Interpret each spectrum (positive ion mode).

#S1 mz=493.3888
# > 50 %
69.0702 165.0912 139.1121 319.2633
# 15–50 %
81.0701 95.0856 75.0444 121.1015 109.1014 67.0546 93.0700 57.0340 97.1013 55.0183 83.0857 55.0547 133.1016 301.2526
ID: The ion is best explained as C30H53O5+. It comes off at 6.0 min.
Annotated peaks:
319.2633: C21H35O2+
301.2526: C21H33O+
165.0912: C10H13O2+
139.1121: C9H15O+
133.1016: C10H13+
121.1015: C9H13+
109.1014: C8H13+
97.1013: C7H13+
95.0856: C7H11+
93.0700: C7H9+
83.0857: C6H11+
81.0701: C6H9+
75.0444: C3H7O2+
69.0702: C5H9+
67.0546: C5H7+
57.0340: C3H5O+
55.0547: C4H7+
55.0183: C3H3O+

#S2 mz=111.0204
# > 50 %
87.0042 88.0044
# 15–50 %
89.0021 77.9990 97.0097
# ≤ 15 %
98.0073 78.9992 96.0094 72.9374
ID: Unassigned. It comes off at 6.1 min.

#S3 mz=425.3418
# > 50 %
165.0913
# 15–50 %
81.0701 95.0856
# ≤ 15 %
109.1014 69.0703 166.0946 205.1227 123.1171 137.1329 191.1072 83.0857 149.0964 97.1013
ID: Ion formula C29H45O2+; adduct and structure open. Estimated probability 1.00. It comes off at 5.4 min.
Annotated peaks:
205.1227: C13H17O2+
191.1072: C12H15O2+
165.0913: C10H13O2+
149.0964: C10H13O+
137.1329: C10H17+
123.1171: C9H15+
109.1014: C8H13+
97.1013: C7H13+
95.0856: C7H11+
83.0857: C6H11+
81.0701: C6H9+
69.0703: C5H9+

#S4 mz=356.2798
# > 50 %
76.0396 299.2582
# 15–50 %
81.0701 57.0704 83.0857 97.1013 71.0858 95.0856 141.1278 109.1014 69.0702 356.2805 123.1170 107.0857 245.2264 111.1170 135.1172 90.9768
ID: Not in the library, but it fragments like FA 18:1 amide of glycine offset by +15.9949 = +O. That gives C20H37NO4 ([M+H]+). Treat the relationship as a lead only. It comes off at 5.5 min.
Annotated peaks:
356.2805: C20H38NO4+ (precursor)
299.2582: C18H35O3+
141.1278: C9H17O+
135.1172: C10H15+
123.1170: C9H15+
111.1170: C8H15+
109.1014: C8H13+
107.0857: C8H11+
97.1013: C7H13+
95.0856: C7H11+
83.0857: C6H11+
81.0701: C6H9+
76.0396: C2H6NO2+
71.0858: C5H11+
69.0702: C5H9+
57.0704: C4H9+

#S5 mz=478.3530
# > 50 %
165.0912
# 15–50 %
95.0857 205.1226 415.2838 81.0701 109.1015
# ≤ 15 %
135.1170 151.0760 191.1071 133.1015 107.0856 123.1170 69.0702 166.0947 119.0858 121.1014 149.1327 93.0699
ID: Tentative composition C28H48NO5+. Estimated probability 0.81. It comes off at 5.7 min.
Annotated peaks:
415.2838: C26H39O4+
205.1226: C13H17O2+
191.1071: C12H15O2+
165.0912: C10H13O2+
151.0760: C9H11O2+
149.1327: C11H17+
135.1170: C10H15+
133.1015: C10H13+
123.1170: C9H15+
121.1014: C9H13+
119.0858: C9H11+
109.1015: C8H13+
107.0856: C8H11+
95.0857: C7H11+
93.0699: C7H9+
81.0701: C6H9+
69.0702: C5H9+

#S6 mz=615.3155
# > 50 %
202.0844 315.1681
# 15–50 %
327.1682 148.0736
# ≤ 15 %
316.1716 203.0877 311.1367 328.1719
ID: Ion C33H44N4NaO6+, likely [M+Na]+ of C33H44N4O6; structure open. Likely class: Tetrapyrroles and derivatives. Estimated probability 0.97. It comes off at 5.6 min.
Annotated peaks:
327.1682: C17H24N2NaO3+
315.1681: C16H24N2NaO3+
202.0844: C10H13NNaO2+
148.0736: C7H11NNaO+
Chance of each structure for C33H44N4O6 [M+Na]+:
C=CC1=C(C)C(Cc2[nH]c(CC3=C(CCC(=O)O)C(C)C(=CC4NC(=O)C(C)C4CC)N3)c(CCC(=O)O)c2C)NC1=O (14%)
none of these (86%)

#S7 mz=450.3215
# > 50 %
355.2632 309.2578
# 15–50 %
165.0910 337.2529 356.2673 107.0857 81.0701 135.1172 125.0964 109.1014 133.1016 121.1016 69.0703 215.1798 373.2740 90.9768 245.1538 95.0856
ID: Ion C26H44NO5+, likely [M+NH4]+ of C26H40O5; structure open. Likely class: Steroids and steroid derivatives. Estimated probability 0.99. It comes off at 5.5 min.
Annotated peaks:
373.2740: C24H37O3+
355.2632: C24H35O2+
337.2529: C24H33O+
309.2578: C23H33+
245.1538: C16H21O2+
215.1798: C16H23+
165.0910: C10H13O2+
135.1172: C10H15+
133.1016: C10H13+
125.0964: C8H13O+
121.1016: C9H13+
109.1014: C8H13+
107.0857: C8H11+
95.0856: C7H11+
81.0701: C6H9+
69.0703: C5H9+
Chance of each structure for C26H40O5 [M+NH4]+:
CC(=O)OC1CCC2(C)C(CCC3C2CC(=O)C2(C)C(C(C)CCC(=O)O)CCC32)C1 (28%)
none of these (72%)

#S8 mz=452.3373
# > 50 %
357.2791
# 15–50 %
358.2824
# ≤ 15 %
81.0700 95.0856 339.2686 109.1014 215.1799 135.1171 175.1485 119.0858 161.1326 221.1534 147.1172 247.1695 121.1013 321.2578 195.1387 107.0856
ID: Ion formula C26H46NO5+; adduct and structure open. Estimated probability 0.97. It comes off at 5.7 min.
Annotated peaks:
357.2791: C24H37O2+
339.2686: C24H35O+
321.2578: C24H33+
247.1695: C16H23O2+
221.1534: C14H21O2+
215.1799: C16H23+
195.1387: C12H19O2+
175.1485: C13H19+
161.1326: C12H17+
147.1172: C11H15+
135.1171: C10H15+
121.1013: C9H13+
119.0858: C9H11+
109.1014: C8H13+
107.0856: C8H11+
95.0856: C7H11+
81.0700: C6H9+

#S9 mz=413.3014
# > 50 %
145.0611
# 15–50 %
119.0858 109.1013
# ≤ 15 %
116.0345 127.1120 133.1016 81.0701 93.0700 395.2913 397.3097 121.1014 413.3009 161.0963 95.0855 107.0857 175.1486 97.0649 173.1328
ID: Tentative composition C22H41N2O5+. Estimated probability 0.59. It comes off at 5.4 min.
Annotated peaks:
413.3009: C22H41N2O5+ (precursor)
395.2913: C22H39N2O4+
175.1486: C13H19+
173.1328: C13H17+
161.0963: C11H13O+
145.0611: C5H9N2O3+
133.1016: C10H13+
127.1120: C8H15O+
121.1014: C9H13+
119.0858: C9H11+
116.0345: C4H6NO3+
109.1013: C8H13+
107.0857: C8H11+
97.0649: C6H9O+
95.0855: C7H11+
93.0700: C7H9+
81.0701: C6H9+

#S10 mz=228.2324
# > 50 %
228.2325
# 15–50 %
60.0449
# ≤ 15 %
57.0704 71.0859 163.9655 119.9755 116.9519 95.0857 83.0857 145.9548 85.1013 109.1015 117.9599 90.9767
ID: Ion C14H30NO+, likely [M+H]+ of C14H29NO; structure open. Estimated probability 0.92. It comes off at 5.7 min.
Annotated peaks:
228.2325: C14H30NO+ (precursor)
109.1015: C8H13+
95.0857: C7H11+
85.1013: C6H13+
83.0857: C6H11+
71.0859: C5H11+
60.0449: C2H6NO+
57.0704: C4H9+
Chance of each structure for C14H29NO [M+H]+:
N-dodecylacetamide, CCCCCCCCCCCCNC(C)=O (36%)
none of these (64%)

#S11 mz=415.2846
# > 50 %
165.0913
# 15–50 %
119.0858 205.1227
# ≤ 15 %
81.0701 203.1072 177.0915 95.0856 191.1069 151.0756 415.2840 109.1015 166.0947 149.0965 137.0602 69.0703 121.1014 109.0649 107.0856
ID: Ion formula C26H39O4+; adduct and structure open. Estimated probability 0.99. Possibly an in-source product of S5. It comes off at 5.7 min.
Annotated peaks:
415.2840: C26H39O4+ (precursor)
205.1227: C13H17O2+
203.1072: C13H15O2+
191.1069: C12H15O2+
177.0915: C11H13O2+
165.0913: C10H13O2+
151.0756: C9H11O2+
149.0965: C10H13O+
137.0602: C8H9O2+
121.1014: C9H13+
119.0858: C9H11+
109.1015: C8H13+
109.0649: C7H9O+
107.0856: C8H11+
95.0856: C7H11+
81.0701: C6H9+
69.0703: C5H9+

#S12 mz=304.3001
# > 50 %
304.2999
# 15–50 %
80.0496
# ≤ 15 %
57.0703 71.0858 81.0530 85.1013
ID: [M]+ of C21H38N: Cetylpyridinium, CCCCCCCCCCCCCCCC[n+]1ccccc1, or an isomer much like it. Estimated probability 0.98. It comes off at 5.6 min.
Annotated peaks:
304.2999: C21H38N+ (precursor)
85.1013: C6H13+
80.0496: C5H6N+
71.0858: C5H11+
57.0703: C4H9+
Chance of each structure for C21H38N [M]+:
Cetylpyridinium, CCCCCCCCCCCCCCCC[n+]1ccccc1 (98%)
none of these (2%)

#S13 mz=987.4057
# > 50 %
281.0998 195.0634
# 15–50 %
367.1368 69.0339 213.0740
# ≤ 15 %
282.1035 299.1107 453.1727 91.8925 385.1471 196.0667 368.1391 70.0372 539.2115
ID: Ion C44H68NaO23+, likely [M+Na]+ of C44H68O23; structure open. Estimated probability 0.92. It comes off at 5.2 min.
Annotated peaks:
453.1727: C20H30NaO10+
385.1471: C16H26NaO9+
367.1368: C16H24NaO8+
299.1107: C12H20NaO7+
281.0998: C12H18NaO6+
213.0740: C8H14NaO5+
195.0634: C8H12NaO4+
69.0339: C4H5O+
Chance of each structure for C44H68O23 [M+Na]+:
CC(O)CC(=O)OC(C)CC(=O)OC(C)CC(=O)OC(C)CC(=O)OC(C)CC(=O)OC(C)CC(=O)OC(C)CC(=O)OC(C)CC(=O)OC(C)CC(=O)OC(C)CC(=O)OC(C)CC(=O)O (in silico) (22%)
none of these (78%)

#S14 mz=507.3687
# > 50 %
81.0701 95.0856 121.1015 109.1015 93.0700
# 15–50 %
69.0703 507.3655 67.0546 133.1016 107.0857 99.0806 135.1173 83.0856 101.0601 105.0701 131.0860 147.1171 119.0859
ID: Ion formula C30H51O6+; adduct and structure open. Estimated probability 1.00. It comes off at 5.8 min.
Annotated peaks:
507.3655: C30H51O6+ (precursor)
147.1171: C11H15+
135.1173: C10H15+
133.1016: C10H13+
131.0860: C10H11+
121.1015: C9H13+
119.0859: C9H11+
109.1015: C8H13+
107.0857: C8H11+
105.0701: C8H9+
101.0601: C5H9O2+
99.0806: C6H11O+
95.0856: C7H11+
93.0700: C7H9+
83.0856: C6H11+
81.0701: C6H9+
69.0703: C5H9+
67.0546: C5H7+

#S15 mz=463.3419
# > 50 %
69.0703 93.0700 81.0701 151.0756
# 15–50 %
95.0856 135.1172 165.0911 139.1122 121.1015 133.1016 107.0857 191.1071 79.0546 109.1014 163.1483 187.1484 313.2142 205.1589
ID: Ion formula C28H47O5+; adduct and structure open. Estimated probability 0.95. It comes off at 5.4 min.
Annotated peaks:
205.1589: C14H21O+
191.1071: C12H15O2+
187.1484: C14H19+
165.0911: C10H13O2+
163.1483: C12H19+
151.0756: C9H11O2+
139.1122: C9H15O+
135.1172: C10H15+
133.1016: C10H13+
121.1015: C9H13+
109.1014: C8H13+
107.0857: C8H11+
95.0856: C7H11+
93.0700: C7H9+
81.0701: C6H9+
79.0546: C6H7+
69.0703: C5H9+

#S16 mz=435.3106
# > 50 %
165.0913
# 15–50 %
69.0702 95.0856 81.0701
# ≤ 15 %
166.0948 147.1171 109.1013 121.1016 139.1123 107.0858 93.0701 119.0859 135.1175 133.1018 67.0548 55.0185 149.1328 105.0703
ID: Ion formula C26H43O5+; adduct and structure open. Estimated probability 0.92. It comes off at 5.2 min.
Annotated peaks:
165.0913: C10H13O2+
149.1328: C11H17+
147.1171: C11H15+
139.1123: C9H15O+
135.1175: C10H15+
133.1018: C10H13+
121.1016: C9H13+
119.0859: C9H11+
109.1013: C8H13+
107.0858: C8H11+
105.0703: C8H9+
95.0856: C7H11+
93.0701: C7H9+
81.0701: C6H9+
69.0702: C5H9+
67.0548: C5H7+
55.0185: C3H3O+

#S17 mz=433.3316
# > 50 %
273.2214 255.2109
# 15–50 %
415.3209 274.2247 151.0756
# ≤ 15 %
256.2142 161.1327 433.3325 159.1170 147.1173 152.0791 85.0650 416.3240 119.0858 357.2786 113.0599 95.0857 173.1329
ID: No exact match. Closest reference: Tigogenin, CC1CCC2(OC1)OC1CC3C4CCC5CC(O)CCC5(C)C4CCC3(C)C1C2C ([M+H]+ 417.3363), shifted by +15.9949 (+O). Formula C27H44O4, [M+H]+. The formula is firmer than the structure. It comes off at 5.9 min.
Annotated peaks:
433.3325: C27H45O4+ (precursor)
273.2214: C19H29O+
255.2109: C19H27+
173.1329: C13H17+
161.1327: C12H17+
159.1170: C12H15+
147.1173: C11H15+
119.0858: C9H11+
95.0857: C7H11+
85.0650: C5H9O+

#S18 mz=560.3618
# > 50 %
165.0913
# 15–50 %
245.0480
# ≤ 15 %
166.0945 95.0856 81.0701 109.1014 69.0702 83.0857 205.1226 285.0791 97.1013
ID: Ion C29H54NO7S+, likely [M+NH4]+ of C29H50O7S; structure open. Likely class: Prenol lipids. Estimated probability 0.93. It comes off at 5.2 min.
Annotated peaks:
245.0480: C10H13O5S+
205.1226: C13H17O2+
165.0913: C10H13O2+
109.1014: C8H13+
97.1013: C7H13+
95.0856: C7H11+
83.0857: C6H11+
81.0701: C6H9+
69.0702: C5H9+

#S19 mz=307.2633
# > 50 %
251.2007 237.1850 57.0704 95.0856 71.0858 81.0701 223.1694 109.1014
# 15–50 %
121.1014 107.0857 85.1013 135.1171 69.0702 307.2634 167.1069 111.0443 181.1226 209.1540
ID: Ion formula C20H35O2+; adduct and structure open. Estimated probability 1.00. It comes off at 5.7 min.
Annotated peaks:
307.2634: C20H35O2+ (precursor)
251.2007: C16H27O2+
237.1850: C15H25O2+
223.1694: C14H23O2+
209.1540: C13H21O2+
181.1226: C11H17O2+
167.1069: C10H15O2+
135.1171: C10H15+
121.1014: C9H13+
111.0443: C6H7O2+
109.1014: C8H13+
107.0857: C8H11+
95.0856: C7H11+
85.1013: C6H13+
81.0701: C6H9+
71.0858: C5H11+
69.0702: C5H9+
57.0704: C4H9+

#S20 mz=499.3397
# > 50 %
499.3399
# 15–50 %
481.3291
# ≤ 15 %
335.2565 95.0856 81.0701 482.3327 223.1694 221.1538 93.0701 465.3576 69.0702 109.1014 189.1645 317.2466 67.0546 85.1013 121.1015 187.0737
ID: Ion C29H48NaO5+, likely [M+Na]+ of C29H48O5; structure open. Estimated probability 0.91. It comes off at 5.9 min.
Annotated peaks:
499.3399: C29H48NaO5+ (precursor)
481.3291: C29H46NaO4+
335.2565: C19H36NaO3+
317.2466: C19H34NaO2+
223.1694: C14H23O2+
221.1538: C14H21O2+
189.1645: C14H21+
187.0737: C10H12NaO2+
121.1015: C9H13+
109.1014: C8H13+
95.0856: C7H11+
93.0701: C7H9+
85.1013: C6H13+
81.0701: C6H9+
69.0702: C5H9+
67.0546: C5H7+
Chance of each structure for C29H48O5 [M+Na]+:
CC1=C(C)C(=O)C(CCC(C)(O)CCCC(C)CCCC(C)CCCC(C)C(=O)O)=C(C)C1=O (18%)
Cc1c(C)c2c(c(C)c1O)CCC(C)(CCCC(C)CCCC(C)(O)CCCC(C)C(=O)O)O2 (in silico) (5%)
none of these (77%)

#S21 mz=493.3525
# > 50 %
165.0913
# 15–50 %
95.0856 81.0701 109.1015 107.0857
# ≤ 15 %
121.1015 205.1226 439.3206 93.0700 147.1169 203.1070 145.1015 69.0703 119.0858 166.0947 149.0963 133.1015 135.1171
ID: Ion formula C29H49O6+; adduct and structure open. Estimated probability 0.98. It comes off at 5.4 min.
Annotated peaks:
439.3206: C29H43O3+
205.1226: C13H17O2+
203.1070: C13H15O2+
165.0913: C10H13O2+
149.0963: C10H13O+
147.1169: C11H15+
145.1015: C11H13+
135.1171: C10H15+
133.1015: C10H13+
121.1015: C9H13+
119.0858: C9H11+
109.1015: C8H13+
107.0857: C8H11+
95.0856: C7H11+
93.0700: C7H9+
81.0701: C6H9+
69.0703: C5H9+

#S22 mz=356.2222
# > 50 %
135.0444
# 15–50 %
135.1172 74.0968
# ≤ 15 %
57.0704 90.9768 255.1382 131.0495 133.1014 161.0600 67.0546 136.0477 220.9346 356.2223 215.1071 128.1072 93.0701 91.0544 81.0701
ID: Ion formula C22H30NO3+; adduct and structure open. Estimated probability 1.00. It comes off at 5.7 min.
Annotated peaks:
356.2223: C22H30NO3+ (precursor)
255.1382: C17H19O2+
215.1071: C14H15O2+
161.0600: C10H9O2+
135.1172: C10H15+
135.0444: C8H7O2+
133.1014: C10H13+
131.0495: C9H7O+
128.1072: C7H14NO+
93.0701: C7H9+
91.0544: C7H7+
81.0701: C6H9+
74.0968: C4H12N+
67.0546: C5H7+
57.0704: C4H9+

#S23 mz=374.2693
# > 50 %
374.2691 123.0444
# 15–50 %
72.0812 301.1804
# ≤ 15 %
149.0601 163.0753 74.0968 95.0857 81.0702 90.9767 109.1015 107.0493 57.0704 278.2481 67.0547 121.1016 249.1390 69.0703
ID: Ion C23H36NO3+, likely [M+H]+ of C23H35NO3; structure open. Likely class: Phenols. Estimated probability 0.95. It comes off at 5.4 min.
Annotated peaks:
374.2691: C23H36NO3+ (precursor)
301.1804: C19H25O3+
278.2481: C18H32NO+
163.0753: C10H11O2+
149.0601: C9H9O2+
123.0444: C7H7O2+
121.1016: C9H13+
109.1015: C8H13+
107.0493: C7H7O+
95.0857: C7H11+
81.0702: C6H9+
74.0968: C4H12N+
72.0812: C4H10N+
69.0703: C5H9+
67.0547: C5H7+
57.0704: C4H9+
Chance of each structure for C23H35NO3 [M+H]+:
CC(C)CNC(=O)C=CC=CCCCCCCCCc1ccc(O)c(O)c1 (in silico) (20%)
none of these (80%)

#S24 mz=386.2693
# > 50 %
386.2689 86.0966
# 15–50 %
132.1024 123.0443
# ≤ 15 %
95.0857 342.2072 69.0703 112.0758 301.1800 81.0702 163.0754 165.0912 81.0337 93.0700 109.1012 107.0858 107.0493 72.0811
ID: Tentative composition C24H36NO3+. Estimated probability 0.83. It comes off at 5.5 min.
Annotated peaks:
386.2689: C24H36NO3+ (precursor)
342.2072: C21H28NO3+
301.1800: C19H25O3+
165.0912: C10H13O2+
163.0754: C10H11O2+
132.1024: C6H14NO2+
123.0443: C7H7O2+
112.0758: C6H10NO+
109.1012: C8H13+
107.0858: C8H11+
107.0493: C7H7O+
95.0857: C7H11+
93.0700: C7H9+
86.0966: C5H12N+
81.0702: C6H9+
81.0337: C5H5O+
72.0811: C4H10N+
69.0703: C5H9+

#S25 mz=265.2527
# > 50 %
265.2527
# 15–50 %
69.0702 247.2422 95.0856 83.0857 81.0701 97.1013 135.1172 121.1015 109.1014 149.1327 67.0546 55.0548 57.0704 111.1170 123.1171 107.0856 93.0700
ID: Ion formula C18H33O+; adduct and structure open. Likely class: Fatty Acyls. Estimated probability 1.00. It comes off at 6.0 min.
Annotated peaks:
265.2527: C18H33O+ (precursor)
247.2422: C18H31+
149.1327: C11H17+
135.1172: C10H15+
123.1171: C9H15+
121.1015: C9H13+
111.1170: C8H15+
109.1014: C8H13+
107.0856: C8H11+
97.1013: C7H13+
95.0856: C7H11+
93.0700: C7H9+
83.0857: C6H11+
81.0701: C6H9+
69.0702: C5H9+
67.0546: C5H7+
57.0704: C4H9+
55.0548: C4H7+

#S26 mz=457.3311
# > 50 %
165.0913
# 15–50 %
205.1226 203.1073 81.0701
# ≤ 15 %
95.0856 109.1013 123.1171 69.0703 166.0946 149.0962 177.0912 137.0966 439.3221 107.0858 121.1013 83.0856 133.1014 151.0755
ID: Ion formula C29H45O4+; adduct and structure open. Estimated probability 1.00. It comes off at 5.4 min.
Annotated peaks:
439.3221: C29H43O3+
205.1226: C13H17O2+
203.1073: C13H15O2+
177.0912: C11H13O2+
165.0913: C10H13O2+
151.0755: C9H11O2+
149.0962: C10H13O+
137.0966: C9H13O+
133.1014: C10H13+
123.1171: C9H15+
121.1013: C9H13+
109.1013: C8H13+
107.0858: C8H11+
95.0856: C7H11+
83.0856: C6H11+
81.0701: C6H9+
69.0703: C5H9+

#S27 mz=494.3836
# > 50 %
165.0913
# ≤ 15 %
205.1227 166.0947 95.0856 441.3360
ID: Ion C29H52NO5+, likely [M+NH4]+ of C29H48O5; structure open. Estimated probability 0.96. It comes off at 5.8 min.
Annotated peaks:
441.3360: C29H45O3+
205.1227: C13H17O2+
165.0913: C10H13O2+
95.0856: C7H11+
Chance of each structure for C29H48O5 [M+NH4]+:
Cc1c(C)c2c(c(C)c1O)CCC(C)(CCCC(C)CCCC(C)(O)CCCC(C)C(=O)O)O2 (in silico) (16%)
none of these (84%)

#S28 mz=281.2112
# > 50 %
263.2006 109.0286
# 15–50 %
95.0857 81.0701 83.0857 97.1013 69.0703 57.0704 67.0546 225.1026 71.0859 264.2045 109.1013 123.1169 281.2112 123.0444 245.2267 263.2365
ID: Ion C17H29O3+, likely [M+H]+ of C17H28O3; structure open. Estimated probability 0.90. It comes off at 5.6 min.
Annotated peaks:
281.2112: C17H29O3+ (precursor)
263.2006: C17H27O2+
123.1169: C9H15+
123.0444: C7H7O2+
109.1013: C8H13+
109.0286: C6H5O2+
97.1013: C7H13+
95.0857: C7H11+
83.0857: C6H11+
81.0701: C6H9+
71.0859: C5H11+
69.0703: C5H9+
67.0546: C5H7+
57.0704: C4H9+
Chance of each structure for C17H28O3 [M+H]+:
5-dodecylfuran-2-carboxylic acid, CCCCCCCCCCCCc1ccc(C(=O)O)o1 (44%)
3-dodecylfuran-2-carboxylic acid, CCCCCCCCCCCCc1ccoc1C(=O)O (4%)
none of these (52%)

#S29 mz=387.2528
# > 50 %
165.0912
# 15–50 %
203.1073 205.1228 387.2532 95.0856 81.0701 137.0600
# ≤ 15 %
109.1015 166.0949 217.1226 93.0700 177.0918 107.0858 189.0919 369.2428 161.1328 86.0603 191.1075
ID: Ion formula C24H35O4+; adduct and structure open. Likely class: Prenol lipids. Estimated probability 1.00. It comes off at 5.4 min.
Annotated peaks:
387.2532: C24H35O4+ (precursor)
369.2428: C24H33O3+
217.1226: C14H17O2+
205.1228: C13H17O2+
203.1073: C13H15O2+
191.1075: C12H15O2+
189.0919: C12H13O2+
177.0918: C11H13O2+
165.0912: C10H13O2+
161.1328: C12H17+
137.0600: C8H9O2+
109.1015: C8H13+
107.0858: C8H11+
95.0856: C7H11+
93.0700: C7H9+
81.0701: C6H9+

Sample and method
Source: Homo sapiens
Mass spectrometer: Q Exactive
Preparation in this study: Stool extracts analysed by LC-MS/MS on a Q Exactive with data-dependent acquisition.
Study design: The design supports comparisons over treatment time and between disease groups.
This injection: material: feces; clinical group: inflammatory bowel disease; time: week 3
Dataset: Untargeted Metabolomics Samples UCSD
